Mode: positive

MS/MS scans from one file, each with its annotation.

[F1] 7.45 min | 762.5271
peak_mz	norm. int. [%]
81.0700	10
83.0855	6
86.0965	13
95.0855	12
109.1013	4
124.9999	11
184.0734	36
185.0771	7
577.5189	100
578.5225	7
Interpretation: [M+H]+ of PS 34:1, C40H76NO10P (rule-based lipid annotation).
Assigned peaks: 577.5189 C37H69O4+; 109.1013 C8H13+; 95.0855 C7H11+; 83.0855 C6H11+; 81.0700 C6H9+

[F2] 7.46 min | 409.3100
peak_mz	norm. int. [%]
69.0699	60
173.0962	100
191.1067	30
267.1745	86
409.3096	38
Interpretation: Ion formula C28H41O2+; adduct and structure open.
Assigned peaks: 409.3096 C28H41O2+ precursor; 267.1745 C19H23O+; 191.1067 C12H15O2+; 173.0962 C12H13O+; 69.0699 C5H9+

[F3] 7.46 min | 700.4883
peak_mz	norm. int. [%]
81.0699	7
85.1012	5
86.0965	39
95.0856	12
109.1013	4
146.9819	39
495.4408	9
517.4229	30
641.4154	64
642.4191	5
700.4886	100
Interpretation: [M+Na]+ of C36H72NO8P. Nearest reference: PC 28:0; the fit is partial. Only the total of carbons and double bonds is known. Class: phosphatidylcholine.
Assigned peaks: 700.4886 C36H72NNaO8P+ precursor; 641.4154 C33H63NaO8P+; 517.4229 C31H58NaO4+; 495.4408 C31H59O4+; 146.9819 C2H5NaO4P+; 86.0965 C5H12N+

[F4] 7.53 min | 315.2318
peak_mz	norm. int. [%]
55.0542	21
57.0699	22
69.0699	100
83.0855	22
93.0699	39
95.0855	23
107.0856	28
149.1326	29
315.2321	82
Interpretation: Ion formula C21H31O2+; adduct and structure open.
Assigned peaks: 315.2321 C21H31O2+ precursor; 149.1326 C11H17+; 107.0856 C8H11+; 95.0855 C7H11+; 93.0699 C7H9+; 83.0855 C6H11+; 69.0699 C5H9+; 57.0699 C4H9+; 55.0542 C4H7+

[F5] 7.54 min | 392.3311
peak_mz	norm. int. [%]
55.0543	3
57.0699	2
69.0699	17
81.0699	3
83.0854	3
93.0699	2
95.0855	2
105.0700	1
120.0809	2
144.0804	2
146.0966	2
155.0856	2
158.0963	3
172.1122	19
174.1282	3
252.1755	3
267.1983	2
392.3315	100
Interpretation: Tentative composition C28H42N+.
Assigned peaks: 392.3315 C28H42N+ precursor; 252.1755 C18H22N+; 174.1282 C12H16N+; 172.1122 C12H14N+; 158.0963 C11H12N+; 155.0856 C12H11+; 146.0966 C10H12N+; 144.0804 C10H10N+; 120.0809 C8H10N+; 105.0700 C8H9+; 95.0855 C7H11+; 93.0699 C7H9+; 83.0854 C6H11+; 81.0699 C6H9+; 69.0699 C5H9+; 57.0699 C4H9+; 55.0543 C4H7+

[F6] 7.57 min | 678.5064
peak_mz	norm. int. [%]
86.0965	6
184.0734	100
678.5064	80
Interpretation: C36H73NO8P+; most likely C36H72NO8P as [M+H]+. No structure assigned. Class: Glycerophospholipids.
Assigned peaks: 678.5064 C36H73NO8P+ precursor; 184.0734 C5H15NO4P+; 86.0965 C5H12N+

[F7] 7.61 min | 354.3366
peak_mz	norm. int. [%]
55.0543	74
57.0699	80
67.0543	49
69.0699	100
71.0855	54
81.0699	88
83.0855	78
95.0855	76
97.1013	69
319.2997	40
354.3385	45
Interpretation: Ion formula C22H44NO2+; adduct and structure open.
Assigned peaks: 354.3385 C22H44NO2+ precursor; 319.2997 C22H39O+; 97.1013 C7H13+; 95.0855 C7H11+; 83.0855 C6H11+; 81.0699 C6H9+; 71.0855 C5H11+; 69.0699 C5H9+; 67.0543 C5H7+; 57.0699 C4H9+; 55.0543 C4H7+

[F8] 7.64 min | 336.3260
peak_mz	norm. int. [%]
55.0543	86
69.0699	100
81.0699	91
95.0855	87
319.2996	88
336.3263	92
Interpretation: Ion formula C22H42NO+; adduct and structure open.
Assigned peaks: 336.3263 C22H42NO+ precursor; 319.2996 C22H39O+; 95.0855 C7H11+; 81.0699 C6H9+; 69.0699 C5H9+; 55.0543 C4H7+

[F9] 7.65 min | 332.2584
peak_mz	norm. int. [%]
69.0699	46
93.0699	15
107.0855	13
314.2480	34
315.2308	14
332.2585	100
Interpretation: Ion formula C21H34NO2+; adduct and structure open.
Assigned peaks: 332.2585 C21H34NO2+ precursor; 314.2480 C21H32NO+; 107.0855 C8H11+; 93.0699 C7H9+; 69.0699 C5H9+

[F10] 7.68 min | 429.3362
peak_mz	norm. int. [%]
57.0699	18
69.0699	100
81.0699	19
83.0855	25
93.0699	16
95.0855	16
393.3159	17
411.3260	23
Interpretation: Ion formula C28H45O3+; adduct and structure open. Class: Steroids and steroid derivatives.
Assigned peaks: 411.3260 C28H43O2+; 393.3159 C28H41O+; 95.0855 C7H11+; 93.0699 C7H9+; 83.0855 C6H11+; 81.0699 C6H9+; 69.0699 C5H9+; 57.0699 C4H9+

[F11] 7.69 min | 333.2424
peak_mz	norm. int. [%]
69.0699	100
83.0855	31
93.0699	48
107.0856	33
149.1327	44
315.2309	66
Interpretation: Ion formula C21H33O3+; adduct and structure open.
Assigned peaks: 149.1327 C11H17+; 107.0856 C8H11+; 93.0699 C7H9+; 83.0855 C6H11+; 69.0699 C5H9+

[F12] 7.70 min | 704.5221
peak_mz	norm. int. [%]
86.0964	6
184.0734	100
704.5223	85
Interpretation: C38H75NO8P+; most likely C38H74NO8P as [M+H]+. No structure assigned.
Assigned peaks: 704.5223 C38H75NO8P+ precursor; 184.0734 C5H15NO4P+; 86.0964 C5H12N+

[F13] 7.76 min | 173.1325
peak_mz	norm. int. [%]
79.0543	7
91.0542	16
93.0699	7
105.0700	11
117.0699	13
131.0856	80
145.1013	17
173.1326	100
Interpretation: Ion formula C13H17+; adduct and structure open.
Assigned peaks: 173.1326 C13H17+ precursor; 145.1013 C11H13+; 131.0856 C10H11+; 117.0699 C9H9+; 105.0700 C8H9+; 93.0699 C7H9+; 91.0542 C7H7+; 79.0543 C6H7+

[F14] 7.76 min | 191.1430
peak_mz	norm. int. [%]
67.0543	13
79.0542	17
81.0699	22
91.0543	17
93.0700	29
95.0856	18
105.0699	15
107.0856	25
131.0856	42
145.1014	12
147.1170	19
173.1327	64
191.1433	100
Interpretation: Ion formula C13H19O+; adduct and structure open.
Assigned peaks: 191.1433 C13H19O+ precursor; 173.1327 C13H17+; 147.1170 C11H15+; 145.1014 C11H13+; 131.0856 C10H11+; 107.0856 C8H11+; 105.0699 C8H9+; 95.0856 C7H11+; 93.0700 C7H9+; 91.0543 C7H7+; 81.0699 C6H9+; 79.0542 C6H7+; 67.0543 C5H7+

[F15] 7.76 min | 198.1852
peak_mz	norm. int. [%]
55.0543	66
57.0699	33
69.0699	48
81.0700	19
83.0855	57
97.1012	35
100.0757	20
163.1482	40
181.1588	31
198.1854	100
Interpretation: Ion formula C12H24NO+; adduct and structure open.
Assigned peaks: 198.1854 C12H24NO+ precursor; 181.1588 C12H21O+; 163.1482 C12H19+; 100.0757 C5H10NO+; 97.1012 C7H13+; 83.0855 C6H11+; 81.0700 C6H9+; 69.0699 C5H9+; 57.0699 C4H9+; 55.0543 C4H7+

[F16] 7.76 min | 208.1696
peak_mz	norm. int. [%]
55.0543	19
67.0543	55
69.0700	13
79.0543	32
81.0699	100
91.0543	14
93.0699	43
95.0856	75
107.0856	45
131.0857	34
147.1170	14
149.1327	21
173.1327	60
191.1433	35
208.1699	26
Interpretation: Ion formula C13H22NO+; adduct and structure open.
Assigned peaks: 208.1699 C13H22NO+ precursor; 191.1433 C13H19O+; 173.1327 C13H17+; 149.1327 C11H17+; 147.1170 C11H15+; 131.0857 C10H11+; 107.0856 C8H11+; 95.0856 C7H11+; 93.0699 C7H9+; 91.0543 C7H7+; 81.0699 C6H9+; 79.0543 C6H7+; 69.0700 C5H9+; 67.0543 C5H7+; 55.0543 C4H7+

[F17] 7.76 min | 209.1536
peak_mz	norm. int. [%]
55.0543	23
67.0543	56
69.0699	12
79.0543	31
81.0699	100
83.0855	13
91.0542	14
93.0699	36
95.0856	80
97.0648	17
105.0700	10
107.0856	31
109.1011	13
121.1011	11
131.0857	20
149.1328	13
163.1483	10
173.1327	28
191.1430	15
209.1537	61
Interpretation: Ion formula C13H21O2+; adduct and structure open.
Assigned peaks: 209.1537 C13H21O2+ precursor; 191.1430 C13H19O+; 173.1327 C13H17+; 163.1483 C12H19+; 149.1328 C11H17+; 131.0857 C10H11+; 121.1011 C9H13+; 109.1011 C8H13+; 107.0856 C8H11+; 105.0700 C8H9+; 97.0648 C6H9O+; 95.0856 C7H11+; 93.0699 C7H9+; 91.0542 C7H7+; 83.0855 C6H11+; 81.0699 C6H9+; 79.0543 C6H7+; 69.0699 C5H9+; 67.0543 C5H7+; 55.0543 C4H7+

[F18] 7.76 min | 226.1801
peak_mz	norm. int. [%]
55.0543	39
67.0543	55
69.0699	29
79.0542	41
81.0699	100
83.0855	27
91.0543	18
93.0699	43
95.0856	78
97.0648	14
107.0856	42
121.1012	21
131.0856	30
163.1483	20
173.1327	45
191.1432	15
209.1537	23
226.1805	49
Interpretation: Ion formula C13H24NO2+; adduct and structure open.
Assigned peaks: 226.1805 C13H24NO2+ precursor; 209.1537 C13H21O2+; 191.1432 C13H19O+; 173.1327 C13H17+; 163.1483 C12H19+; 131.0856 C10H11+; 121.1012 C9H13+; 107.0856 C8H11+; 97.0648 C6H9O+; 95.0856 C7H11+; 93.0699 C7H9+; 91.0543 C7H7+; 83.0855 C6H11+; 81.0699 C6H9+; 79.0542 C6H7+; 69.0699 C5H9+; 67.0543 C5H7+; 55.0543 C4H7+

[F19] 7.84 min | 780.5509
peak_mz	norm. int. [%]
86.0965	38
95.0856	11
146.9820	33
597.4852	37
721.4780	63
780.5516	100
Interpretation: C42H80NNaO8P+; most likely C42H80NO8P as [M+Na]+. No structure assigned. Class: Glycerophospholipids.
Assigned peaks: 780.5516 C42H80NNaO8P+ precursor; 721.4780 C39H71NaO8P+; 146.9820 C2H5NaO4P+; 95.0856 C7H11+; 86.0965 C5H12N+

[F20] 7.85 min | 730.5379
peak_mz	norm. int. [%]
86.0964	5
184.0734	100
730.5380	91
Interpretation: Ion formula C40H77NO8P+; adduct and structure open. Class: Glycerophospholipids.
Assigned peaks: 730.5380 C40H77NO8P+ precursor; 184.0734 C5H15NO4P+; 86.0964 C5H12N+

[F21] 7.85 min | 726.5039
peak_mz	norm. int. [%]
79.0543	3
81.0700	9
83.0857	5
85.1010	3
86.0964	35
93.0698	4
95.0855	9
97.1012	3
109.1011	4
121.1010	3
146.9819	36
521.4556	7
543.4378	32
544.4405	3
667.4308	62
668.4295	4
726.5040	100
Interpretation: Lipid PC 30:1 (C38H74NO8P, [M+Na]+); chains and positions are not fixed.
Assigned peaks: 726.5040 C38H74NNaO8P+ precursor; 667.4308 C35H65NaO8P+; 543.4378 C33H60NaO4+; 146.9819 C2H5NaO4P+; 121.1010 C9H13+; 109.1011 C8H13+; 97.1012 C7H13+; 95.0855 C7H11+; 93.0698 C7H9+; 86.0964 C5H12N+; 85.1010 C6H13+; 83.0857 C6H11+; 81.0700 C6H9+; 79.0543 C6H7+

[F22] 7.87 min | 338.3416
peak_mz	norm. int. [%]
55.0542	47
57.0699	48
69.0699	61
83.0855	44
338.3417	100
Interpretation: Ion formula C22H44NO+; adduct and structure open.
Assigned peaks: 338.3417 C22H44NO+ precursor; 83.0855 C6H11+; 69.0699 C5H9+; 57.0699 C4H9+; 55.0542 C4H7+

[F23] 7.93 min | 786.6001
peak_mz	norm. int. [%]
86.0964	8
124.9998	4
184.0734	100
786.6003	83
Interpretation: Ion formula C44H85NO8P+; adduct and structure open. Class: Glycerophospholipids.
Assigned peaks: 786.6003 C44H85NO8P+ precursor; 184.0734 C5H15NO4P+; 124.9998 C2H6O4P+; 86.0964 C5H12N+

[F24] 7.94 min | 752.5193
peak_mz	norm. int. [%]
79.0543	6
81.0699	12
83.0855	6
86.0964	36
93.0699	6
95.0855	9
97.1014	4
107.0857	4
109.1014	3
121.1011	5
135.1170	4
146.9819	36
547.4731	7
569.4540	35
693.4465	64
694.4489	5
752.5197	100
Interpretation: Ion formula C40H76NNaO8P+; adduct and structure open. Class: Glycerophospholipids.
Assigned peaks: 752.5197 C40H76NNaO8P+ precursor; 693.4465 C37H67NaO8P+; 547.4731 C35H63O4+; 146.9819 C2H5NaO4P+; 135.1170 C10H15+; 121.1011 C9H13+; 109.1014 C8H13+; 107.0857 C8H11+; 97.1014 C7H13+; 95.0855 C7H11+; 93.0699 C7H9+; 86.0964 C5H12N+; 83.0855 C6H11+; 81.0699 C6H9+; 79.0543 C6H7+

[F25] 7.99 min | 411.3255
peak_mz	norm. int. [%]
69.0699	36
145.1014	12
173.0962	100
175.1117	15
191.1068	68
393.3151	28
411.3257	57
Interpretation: Ion formula C28H43O2+; adduct and structure open. Class: Steroids and steroid derivatives.
Assigned peaks: 411.3257 C28H43O2+ precursor; 393.3151 C28H41O+; 191.1068 C12H15O2+; 175.1117 C12H15O+; 173.0962 C12H13O+; 145.1014 C11H13+; 69.0699 C5H9+
